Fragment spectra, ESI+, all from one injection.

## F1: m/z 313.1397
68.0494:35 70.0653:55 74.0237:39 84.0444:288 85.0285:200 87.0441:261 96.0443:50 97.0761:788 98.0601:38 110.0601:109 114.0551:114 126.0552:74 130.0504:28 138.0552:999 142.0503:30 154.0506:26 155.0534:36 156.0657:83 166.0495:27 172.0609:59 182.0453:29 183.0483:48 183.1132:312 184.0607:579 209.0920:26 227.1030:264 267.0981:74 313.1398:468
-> Ion formula C14H21N2O6+; adduct and structure open. Observed at 1.6 min.
Annotated peaks: 70.0653 C4H8N+; 84.0444 C4H6NO+; 85.0285 C4H5O2+; 87.0441 C4H7O2+; 96.0443 C5H6NO+; 97.0761 C5H9N2+; 110.0601 C6H8NO+; 114.0551 C5H8NO2+ loss of C9H13NO4; 126.0552 C6H8NO2+ loss of C8H13NO4; 138.0552 C7H8NO2+ loss of C7H13NO4; 156.0657 C7H10NO3+ loss of C7H11NO3; 172.0609 C7H10NO4+ loss of C7H11NO2; 183.1132 C9H15N2O2+ loss of C5H6O4; 184.0607 C8H10NO4+ loss of C6H11NO2; 227.1030 C10H15N2O4+ loss of C4H6O2; 267.0981 C12H15N2O5+ loss of C2H6O; 313.1398 C14H21N2O6+ precursor

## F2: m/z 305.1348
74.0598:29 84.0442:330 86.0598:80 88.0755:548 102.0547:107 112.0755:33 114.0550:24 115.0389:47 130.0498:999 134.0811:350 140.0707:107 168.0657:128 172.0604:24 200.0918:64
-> Ion C12H21N2O7+, likely [M+H]+ of C12H20N2O7; structure open. Likely class: Carboxylic acids and derivatives. Observed at 1.8 min.
Annotated peaks: 84.0442 C4H6NO+; 86.0598 C4H8NO+; 88.0755 C4H10NO+; 102.0547 C4H8NO2+; 115.0389 C5H7O3+ loss of C7H14N2O4; 130.0498 C5H8NO3+ loss of C7H13NO4; 134.0811 C5H12NO3+ loss of C7H9NO4; 140.0707 C7H10NO2+ loss of C5H11NO5; 168.0657 C8H10NO3+ loss of C4H11NO4; 200.0918 C9H14NO4+ loss of C3H7NO3

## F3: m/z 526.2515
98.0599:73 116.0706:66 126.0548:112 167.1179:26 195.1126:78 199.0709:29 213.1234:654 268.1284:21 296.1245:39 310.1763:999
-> Ion C23H36N5O9+, likely [M+H]+ of C23H35N5O9; structure open. Likely class: Polypeptides. Observed at 1.7 min.
Candidates for C23H35N5O9 [M+H]+, with the chance of each: CC(O)C(NC(=O)C(N)CC(=O)O)C(=O)N1CCCC1C(=O)N1CCCC1C(=O)N1CCCC1C(=O)O (in silico) (7%); NC(CCC(=O)O)C(=O)NC(CO)C(=O)N1CCCC1C(=O)N1CCCC1C(=O)N1CCCC1C(=O)O (3%); NC(CO)C(=O)NC(CCC(=O)O)C(=O)N1CCCC1C(=O)N1CCCC1C(=O)N1CCCC1C(=O)O (in silico) (3%); other (87%)
Annotated peaks: 98.0599 C5H8NO+; 116.0706 C5H10NO2+; 126.0548 C6H8NO2+; 195.1126 C10H15N2O2+; 213.1234 C10H17N2O3+; 310.1763 C15H24N3O4+

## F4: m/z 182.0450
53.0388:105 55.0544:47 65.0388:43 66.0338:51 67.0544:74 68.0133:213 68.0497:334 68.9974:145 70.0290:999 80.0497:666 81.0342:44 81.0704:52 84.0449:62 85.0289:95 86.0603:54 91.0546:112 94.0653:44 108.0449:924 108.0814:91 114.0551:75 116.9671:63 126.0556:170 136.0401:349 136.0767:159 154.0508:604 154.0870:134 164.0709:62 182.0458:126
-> Ion formula C8H8NO4+; adduct and structure open. Observed at 1.8 min.
Annotated peaks: 53.0388 C4H5+ loss of C4H3NO4; 65.0388 C5H5+ loss of C3H3NO4; 66.0338 C4H4N+ loss of C4H4O4; 67.0544 C5H7+ loss of C3HNO4; 68.0133 C3H2NO+ loss of C5H6O3; 68.0497 C4H6N+ loss of C4H2O4; 68.9974 C3HO2+ loss of C5H7NO2; 70.0290 C3H4NO+ loss of C5H4O3; 80.0497 C5H6N+ loss of C3H2O4; 81.0342 C5H5O+ loss of C3H3NO3; 84.0449 C4H6NO+ loss of C4H2O3; 85.0289 C4H5O2+ loss of C4H3NO2; 91.0546 C7H7+ loss of CHNO4; 94.0653 C6H8N+ loss of C2O4; 108.0449 C6H6NO+ loss of C2H2O3; 126.0556 C6H8NO2+ loss of C2O2; 136.0401 C7H6NO2+ loss of CH2O2; 182.0458 C8H8NO4+ precursor

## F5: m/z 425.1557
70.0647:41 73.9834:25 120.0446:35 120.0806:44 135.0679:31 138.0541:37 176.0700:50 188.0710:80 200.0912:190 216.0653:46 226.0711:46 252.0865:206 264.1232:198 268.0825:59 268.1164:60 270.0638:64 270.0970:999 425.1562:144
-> No confident match or formula. Observed at 1.6 min.

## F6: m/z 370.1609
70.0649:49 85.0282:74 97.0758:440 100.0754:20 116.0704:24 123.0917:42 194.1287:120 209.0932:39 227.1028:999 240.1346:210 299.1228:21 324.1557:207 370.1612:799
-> Ion formula probably C16H24N3O7+. Observed at 1.8 min.
Annotated peaks: 70.0649 C4H8N+; 85.0282 C4H5O2+; 97.0758 C5H9N2+; 123.0917 C7H11N2+; 194.1287 C10H16N3O+ loss of C6H8O6; 227.1028 C10H15N2O4+ loss of C6H9NO3; 240.1346 C11H18N3O3+ loss of C5H6O4; 324.1557 C15H22N3O5+ loss of CH2O2; 370.1612 C16H24N3O7+ precursor

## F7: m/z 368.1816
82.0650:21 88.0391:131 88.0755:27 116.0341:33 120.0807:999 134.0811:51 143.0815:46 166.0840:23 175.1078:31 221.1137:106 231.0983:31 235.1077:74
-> Ion C17H26N3O6+, likely [M+H]+ of C17H25N3O6; structure open. Likely class: Carboxylic acids and derivatives. Observed at 1.6 min.
Annotated peaks: 88.0391 C3H6NO2+; 120.0807 C8H10N+; 134.0811 C5H12NO3+; 143.0815 C6H11N2O2+; 221.1137 C8H17N2O5+ loss of C9H9NO; 235.1077 C12H15N2O3+ loss of C5H11NO3

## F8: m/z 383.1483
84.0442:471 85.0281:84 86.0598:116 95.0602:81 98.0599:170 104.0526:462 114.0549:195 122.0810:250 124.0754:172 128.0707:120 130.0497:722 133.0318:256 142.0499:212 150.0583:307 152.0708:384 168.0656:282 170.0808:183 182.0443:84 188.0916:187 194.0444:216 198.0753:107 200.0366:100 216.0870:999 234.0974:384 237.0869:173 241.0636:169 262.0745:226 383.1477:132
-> Ion C14H27N2O8S+, likely [M+H]+ of C14H26N2O8S; structure open. Likely class: Carboxylic acids and derivatives. Observed at 1.7 min.
Candidates for C14H26N2O8S [M+H]+, with the chance of each: CSCCC(NC(=O)CCC(NCC(O)C(O)CO)C(=O)O)C(=O)O (in silico) (19%); other (81%)
Annotated peaks: 84.0442 C4H6NO+; 85.0281 C4H5O2+; 86.0598 C4H8NO+; 95.0602 C5H7N2+; 98.0599 C5H8NO+; 104.0526 C4H10NS+; 114.0549 C5H8NO2+; 122.0810 C4H12NO3+; 124.0754 C7H10NO+; 128.0707 C6H10NO2+; 130.0497 C5H8NO3+; 133.0318 C5H9O2S+; 142.0499 C6H8NO3+; 150.0583 C5H12NO2S+; 152.0708 C8H10NO2+; 168.0656 C8H10NO3+; 170.0808 C8H12NO3+; 182.0443 C8H8NO4+; 188.0916 C8H14NO4+ loss of C6H13NO4S; 194.0444 C9H8NO4+ loss of C5H19NO4S; 198.0753 C9H12NO4+ loss of C5H15NO4S; 216.0870 C9H14NO5+ loss of C5H13NO3S; 234.0974 C9H16NO6+ loss of C5H11NO2S; 237.0869 C11H13N2O4+ loss of C3H14O4S; 262.0745 C10H16NO5S+ loss of C4H11NO3; 383.1477 C14H27N2O8S+ precursor

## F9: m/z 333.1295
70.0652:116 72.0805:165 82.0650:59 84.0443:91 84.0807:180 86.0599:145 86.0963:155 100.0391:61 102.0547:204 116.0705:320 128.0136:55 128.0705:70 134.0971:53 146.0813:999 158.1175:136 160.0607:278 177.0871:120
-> Ion formula probably C13H21N2O8+. This ion alone may not settle the call. Observed at 1.8 min.
Annotated peaks: 70.0652 C4H8N+; 72.0805 C4H10N+; 82.0650 C5H8N+; 84.0443 C4H6NO+; 84.0807 C5H10N+; 86.0599 C4H8NO+; 86.0963 C5H12N+; 100.0391 C4H6NO2+; 102.0547 C4H8NO2+; 116.0705 C5H10NO2+; 128.0705 C6H10NO2+; 134.0971 C9H12N+ loss of C4H9NO8; 146.0813 C6H12NO3+ loss of C7H9NO5; 158.1175 C8H16NO2+ loss of C5H5NO6; 160.0607 C6H10NO4+ loss of C7H11NO4; 177.0871 C6H13N2O4+ loss of C7H8O4

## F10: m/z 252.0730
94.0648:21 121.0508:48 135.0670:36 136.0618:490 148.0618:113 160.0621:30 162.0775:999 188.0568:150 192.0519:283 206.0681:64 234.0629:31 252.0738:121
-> Ion formula C9H10N5O4+; adduct and structure open. Likely class: Carboxylic acids and derivatives. Observed at 1.8 min.
Annotated peaks: 121.0508 C5H5N4+ loss of C4H5NO4; 136.0618 C5H6N5+ loss of C4H4O4; 148.0618 C6H6N5+ loss of C3H4O4; 162.0775 C7H8N5+ loss of C2H2O4; 188.0568 C8H6N5O+ loss of CH2O2 + H2O; 192.0519 C7H6N5O2+ loss of C2H4O2; 252.0738 C9H10N5O4+ precursor

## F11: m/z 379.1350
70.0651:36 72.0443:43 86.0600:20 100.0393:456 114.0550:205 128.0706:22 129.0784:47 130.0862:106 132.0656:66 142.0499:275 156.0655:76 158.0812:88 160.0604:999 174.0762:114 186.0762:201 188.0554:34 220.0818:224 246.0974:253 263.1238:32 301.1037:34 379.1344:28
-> Ion C14H23N2O10+, likely [M+H]+ of C14H22N2O10; structure open. Observed at 1.7 min.
Annotated peaks: 72.0443 C3H6NO+; 100.0393 C4H6NO2+; 114.0550 C5H8NO2+; 130.0862 C6H12NO2+; 132.0656 C5H10NO3+; 142.0499 C6H8NO3+; 156.0655 C7H10NO3+; 158.0812 C7H12NO3+; 160.0604 C6H10NO4+; 174.0762 C7H12NO4+; 186.0762 C8H12NO4+ loss of C6H11NO6; 220.0818 C8H14NO6+ loss of C6H9NO4; 246.0974 C10H16NO6+ loss of C4H7NO4; 379.1344 C14H23N2O10+ precursor

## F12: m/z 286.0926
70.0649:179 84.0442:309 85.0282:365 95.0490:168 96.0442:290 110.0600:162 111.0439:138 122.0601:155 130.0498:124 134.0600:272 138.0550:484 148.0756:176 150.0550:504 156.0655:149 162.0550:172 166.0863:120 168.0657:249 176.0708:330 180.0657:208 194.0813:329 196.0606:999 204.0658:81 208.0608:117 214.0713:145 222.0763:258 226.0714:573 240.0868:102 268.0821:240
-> Ion formula C12H16NO7+; adduct and structure open. Likely class: Carboxylic acids and derivatives. Observed at 1.6 min.
Annotated peaks: 70.0649 C4H8N+; 84.0442 C4H6NO+; 85.0282 C4H5O2+; 95.0490 C6H7O+ loss of C6H9NO6; 96.0442 C5H6NO+ loss of C7H10O6; 110.0600 C6H8NO+ loss of C6H8O6; 111.0439 C6H7O2+ loss of C6H9NO5; 122.0601 C7H8NO+ loss of C5H8O6; 130.0498 C5H8NO3+ loss of C7H8O4; 134.0600 C8H8NO+ loss of C4H8O6; 138.0550 C7H8NO2+ loss of C5H8O5; 148.0756 C9H10NO+ loss of C3H6O6; 150.0550 C8H8NO2+ loss of C4H8O5; 156.0655 C7H10NO3+ loss of C5H6O4; 162.0550 C9H8NO2+ loss of C3H8O5; 166.0863 C9H12NO2+ loss of C3H4O5; 168.0657 C8H10NO3+ loss of C4H6O4; 176.0708 C10H10NO2+ loss of C2H6O5; 180.0657 C9H10NO3+ loss of C3H6O4; 194.0813 C10H12NO3+ loss of C2H4O4; 196.0606 C9H10NO4+ loss of C3H6O3; 204.0658 C11H10NO3+ loss of CH6O4; 208.0608 C10H10NO4+ loss of C2H6O3; 214.0713 C9H12NO5+ loss of C3H4O2; 222.0763 C11H12NO4+ loss of CH2O2 + H2O; 226.0714 C10H12NO5+ loss of C2H4O2; 240.0868 C11H14NO5+ loss of CH2O2; 268.0821 C12H14NO6+ loss of H2O

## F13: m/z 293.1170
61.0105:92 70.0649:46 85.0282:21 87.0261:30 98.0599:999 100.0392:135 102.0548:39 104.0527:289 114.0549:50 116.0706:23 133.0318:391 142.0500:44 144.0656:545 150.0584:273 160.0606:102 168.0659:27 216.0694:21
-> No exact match. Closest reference: gamma-Glutamylmethionine, CSCCC(NC(=O)CCC(N)C(=O)O)C(=O)O ([M+H]+ 279.1009), shifted by +14.0157 (+CH2). So [M+H]+ of C11H20N2O5S. Suggests one more CH2 (methylated form or homolog). The formula is firmer than the structure. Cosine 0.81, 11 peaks. Observed at 1.8 min.
Annotated peaks: 61.0105 C2H5S+; 70.0649 C4H8N+; 85.0282 C4H5O2+; 87.0261 C4H7S+; 98.0599 C5H8NO+ loss of C6H13NO4S; 102.0548 C4H8NO2+ loss of C7H13NO3S; 104.0527 C4H10NS+ loss of C7H11NO5; 116.0706 C5H10NO2+ loss of C6H11NO3S; 133.0318 C5H9O2S+ loss of C6H12N2O3; 144.0656 C6H10NO3+ loss of C5H11NO2S; 150.0584 C5H12NO2S+ loss of C6H9NO3; 168.0659 C8H10NO3+ loss of C3H11NO2S; 216.0694 C9H14NO3S+ loss of C2H7NO2

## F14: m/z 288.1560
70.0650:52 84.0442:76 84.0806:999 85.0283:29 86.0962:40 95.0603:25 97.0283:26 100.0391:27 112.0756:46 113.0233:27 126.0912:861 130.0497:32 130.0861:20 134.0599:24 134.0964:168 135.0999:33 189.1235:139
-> Ion C12H22N3O5+, likely [M+H]+ of C12H21N3O5; structure open. Likely class: Carboxylic acids and derivatives. Observed at 1.6 min.
Candidates for C12H21N3O5 [M+H]+, with the chance of each: CC(=O)NCCCCC(NC(=O)CNC(C)=O)C(=O)O (in silico) (18%); other (82%)
Annotated peaks: 70.0650 C4H8N+; 84.0442 C4H6NO+; 84.0806 C5H10N+; 86.0962 C5H12N+; 112.0756 C6H10NO+ loss of C6H12N2O4; 126.0912 C7H12NO+ loss of C5H10N2O4; 134.0964 C9H12N+ loss of C3H10N2O5; 189.1235 C8H17N2O3+ loss of C4H5NO2

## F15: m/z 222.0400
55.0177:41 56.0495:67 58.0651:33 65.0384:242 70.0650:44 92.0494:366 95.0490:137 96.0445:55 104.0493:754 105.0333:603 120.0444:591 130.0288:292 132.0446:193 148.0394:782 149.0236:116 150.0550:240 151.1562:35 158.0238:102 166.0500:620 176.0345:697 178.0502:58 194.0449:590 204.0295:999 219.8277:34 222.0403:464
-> Ion formula C10H8NO5+; adduct and structure open. Observed at 1.5 min.
Annotated peaks: 55.0177 C3H3O+ loss of C7H5NO4; 65.0384 C5H5+ loss of C5H3NO5; 92.0494 C6H6N+ loss of C4H2O5; 104.0493 C7H6N+ loss of C3H2O5; 105.0333 C7H5O+ loss of C3H3NO4; 120.0444 C7H6NO+ loss of C3H2O4; 132.0446 C8H6NO+ loss of C2H2O4; 148.0394 C8H6NO2+ loss of C2H2O3; 149.0236 C8H5O3+ loss of C2H3NO2; 150.0550 C8H8NO2+ loss of C2O3; 166.0500 C8H8NO3+ loss of C2O2; 176.0345 C9H6NO3+ loss of CH2O2; 178.0502 C9H8NO3+ loss of CO2; 194.0449 C9H8NO4+ loss of CO; 204.0295 C10H6NO4+ loss of H2O; 222.0403 C10H8NO5+ precursor

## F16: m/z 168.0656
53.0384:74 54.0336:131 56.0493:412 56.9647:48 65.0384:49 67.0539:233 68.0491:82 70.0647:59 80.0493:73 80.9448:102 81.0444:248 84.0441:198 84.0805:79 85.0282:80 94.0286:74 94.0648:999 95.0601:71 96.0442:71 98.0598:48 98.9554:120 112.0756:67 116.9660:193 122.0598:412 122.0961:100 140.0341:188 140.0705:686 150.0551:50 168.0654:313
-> Ion formula C8H10NO3+; adduct and structure open. Observed at 1.5 min.
Annotated peaks: 53.0384 C4H5+ loss of C4H5NO3; 54.0336 C3H4N+ loss of C5H6O3; 56.0493 C3H6N+ loss of C5H4O3; 65.0384 C5H5+ loss of C3H5NO3; 67.0539 C5H7+ loss of C3H3NO3; 68.0491 C4H6N+ loss of C4H4O3; 70.0647 C4H8N+ loss of C4H2O3; 80.0493 C5H6N+ loss of C3H4O3; 84.0441 C4H6NO+ loss of C4H4O2; 84.0805 C5H10N+ loss of C3O3; 85.0282 C4H5O2+ loss of C4H5NO; 94.0286 C5H4NO+ loss of C3H6O2; 94.0648 C6H8N+ loss of C2H2O3; 96.0442 C5H6NO+ loss of C3H4O2; 98.0598 C5H8NO+ loss of C3H2O2; 112.0756 C6H10NO+ loss of C2O2; 122.0598 C7H8NO+ loss of CH2O2; 140.0341 C6H6NO3+ loss of C2H4; 140.0705 C7H10NO2+ loss of CO; 150.0551 C8H8NO2+ loss of H2O; 168.0654 C8H10NO3+ precursor

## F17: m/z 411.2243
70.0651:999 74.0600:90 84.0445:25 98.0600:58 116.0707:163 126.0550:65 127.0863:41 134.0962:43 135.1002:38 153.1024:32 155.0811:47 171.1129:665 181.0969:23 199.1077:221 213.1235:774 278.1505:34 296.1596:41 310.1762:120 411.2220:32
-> Ion C19H31N4O6+, likely [M+H]+ of C19H30N4O6; structure open. Likely class: Polypeptides. Observed at 1.8 min.
Candidates for C19H30N4O6 [M+H]+, with the chance of each: CC(O)C(N)C(=O)N1CCCC1C(=O)N1CCCC1C(=O)N1CCCC1C(=O)O (in silico) (22%); other (78%)
Annotated peaks: 70.0651 C4H8N+; 74.0600 C3H8NO+; 98.0600 C5H8NO+; 116.0707 C5H10NO2+; 126.0550 C6H8NO2+; 127.0863 C6H11N2O+; 134.0962 C9H12N+; 155.0811 C7H11N2O2+; 171.1129 C8H15N2O2+; 199.1077 C9H15N2O3+; 213.1235 C10H17N2O3+ loss of C9H14N2O3; 296.1596 C14H22N3O4+ loss of C5H9NO2; 310.1762 C15H24N3O4+ loss of C4H7NO2; 411.2220 C19H31N4O6+ precursor

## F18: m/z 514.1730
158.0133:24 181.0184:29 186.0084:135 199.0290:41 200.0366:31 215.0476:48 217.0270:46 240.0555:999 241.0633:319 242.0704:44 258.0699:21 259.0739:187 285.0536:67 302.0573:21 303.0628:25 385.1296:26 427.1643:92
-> Unassigned. Observed at 1.7 min.

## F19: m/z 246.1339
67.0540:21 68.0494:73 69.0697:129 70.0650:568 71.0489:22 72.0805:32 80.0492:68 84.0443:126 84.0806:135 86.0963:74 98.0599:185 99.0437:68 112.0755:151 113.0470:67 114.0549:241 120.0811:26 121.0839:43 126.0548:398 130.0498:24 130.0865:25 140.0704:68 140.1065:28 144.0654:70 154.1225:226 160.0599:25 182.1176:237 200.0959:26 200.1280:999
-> Ion C11H20NO5+, likely [M+H]+ of C11H19NO5; structure open. Likely class: Carboxylic acids and derivatives. Observed at 1.8 min.
Annotated peaks: 68.0494 C4H6N+ loss of C7H14O5; 69.0697 C5H9+ loss of C6H11NO5; 70.0650 C4H8N+ loss of C7H12O5; 80.0492 C5H6N+ loss of C6H14O5; 84.0443 C4H6NO+ loss of C7H14O4; 84.0806 C5H10N+ loss of C6H10O5; 86.0963 C5H12N+ loss of C6H8O5; 98.0599 C5H8NO+ loss of C6H12O4; 99.0437 C5H7O2+ loss of C6H13NO3; 112.0755 C6H10NO+ loss of C5H10O4; 114.0549 C5H8NO2+ loss of C6H12O3; 126.0548 C6H8NO2+ loss of C5H12O3; 140.0704 C7H10NO2+ loss of C4H10O3; 144.0654 C6H10NO3+ loss of C5H10O2; 154.1225 C9H16NO+ loss of C2H4O4; 182.1176 C10H16NO2+ loss of CH2O2 + H2O; 200.1280 C10H18NO3+ loss of CH2O2

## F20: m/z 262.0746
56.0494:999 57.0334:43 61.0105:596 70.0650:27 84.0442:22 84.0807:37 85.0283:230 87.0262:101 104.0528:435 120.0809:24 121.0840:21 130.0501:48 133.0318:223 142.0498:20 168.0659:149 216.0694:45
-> Ion formula C10H16NO5S+; adduct and structure open. Observed at 1.7 min.
Annotated peaks: 56.0494 C3H6N+; 57.0334 C3H5O+; 61.0105 C2H5S+; 85.0283 C4H5O2+ loss of C6H11NO3S; 87.0262 C4H7S+ loss of C6H9NO5; 104.0528 C4H10NS+ loss of C6H6O5; 130.0501 C5H8NO3+ loss of C5H8O2S; 133.0318 C5H9O2S+ loss of C5H7NO3; 168.0659 C8H10NO3+ loss of C2H6O2S; 216.0694 C9H14NO3S+ loss of CH2O2

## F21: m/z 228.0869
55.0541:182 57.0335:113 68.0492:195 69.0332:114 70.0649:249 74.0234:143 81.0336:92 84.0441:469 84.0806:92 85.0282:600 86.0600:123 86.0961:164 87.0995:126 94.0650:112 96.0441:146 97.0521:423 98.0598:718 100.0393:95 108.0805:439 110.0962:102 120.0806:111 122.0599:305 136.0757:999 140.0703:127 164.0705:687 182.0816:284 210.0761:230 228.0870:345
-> Ion formula C10H14NO5+; adduct and structure open. Likely class: Carboxylic acids and derivatives. Observed at 1.5 min.
Annotated peaks: 55.0541 C4H7+ loss of C6H7NO5; 57.0335 C3H5O+ loss of C7H9NO4; 68.0492 C4H6N+ loss of C6H8O5; 69.0332 C4H5O+ loss of C6H9NO4; 70.0649 C4H8N+ loss of C6H6O5; 74.0234 C2H4NO2+ loss of C8H10O3; 81.0336 C5H5O+ loss of C5H9NO4; 84.0441 C4H6NO+ loss of C6H8O4; 84.0806 C5H10N+ loss of C5H4O5; 85.0282 C4H5O2+ loss of C6H9NO3; 86.0600 C4H8NO+ loss of C6H6O4; 94.0650 C6H8N+ loss of C4H6O5; 96.0441 C5H6NO+ loss of C5H8O4; 98.0598 C5H8NO+ loss of C5H6O4; 100.0393 C4H6NO2+ loss of C6H8O3; 108.0805 C7H10N+ loss of C3H4O5; 110.0962 C7H12N+ loss of C3H2O5; 120.0806 C8H10N+ loss of C2H4O5; 122.0599 C7H8NO+ loss of C3H6O4; 136.0757 C8H10NO+ loss of C2H4O4; 140.0703 C7H10NO2+ loss of C3H4O3; 164.0705 C9H10NO2+ loss of CH2O2 + H2O; 182.0816 C9H12NO3+ loss of CH2O2; 210.0761 C10H12NO4+ loss of H2O; 228.0870 C10H14NO5+ precursor

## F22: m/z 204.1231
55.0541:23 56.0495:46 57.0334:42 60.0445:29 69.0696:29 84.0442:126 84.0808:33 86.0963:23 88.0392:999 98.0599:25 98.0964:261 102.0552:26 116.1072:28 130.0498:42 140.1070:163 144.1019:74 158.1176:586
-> Ion formula C9H18NO4+; adduct and structure open. Likely class: Carboxylic acids and derivatives. Observed at 1.5 min.
Annotated peaks: 56.0495 C3H6N+ loss of C6H12O4; 57.0334 C3H5O+ loss of C6H13NO3; 84.0442 C4H6NO+ loss of C5H12O3; 88.0392 C3H6NO2+ loss of C6H12O2; 98.0964 C6H12N+ loss of C3H6O4; 130.0498 C5H8NO3+ loss of C4H10O; 140.1070 C8H14NO+ loss of CH2O2 + H2O; 144.1019 C7H14NO2+ loss of C2H4O2; 158.1176 C8H16NO2+ loss of CH2O2

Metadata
Organism: Amycolatopsis japonicum
Acquired on: Orbitrap ID-X
Preparation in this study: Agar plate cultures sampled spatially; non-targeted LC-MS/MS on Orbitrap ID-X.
Setting: agar plate
Data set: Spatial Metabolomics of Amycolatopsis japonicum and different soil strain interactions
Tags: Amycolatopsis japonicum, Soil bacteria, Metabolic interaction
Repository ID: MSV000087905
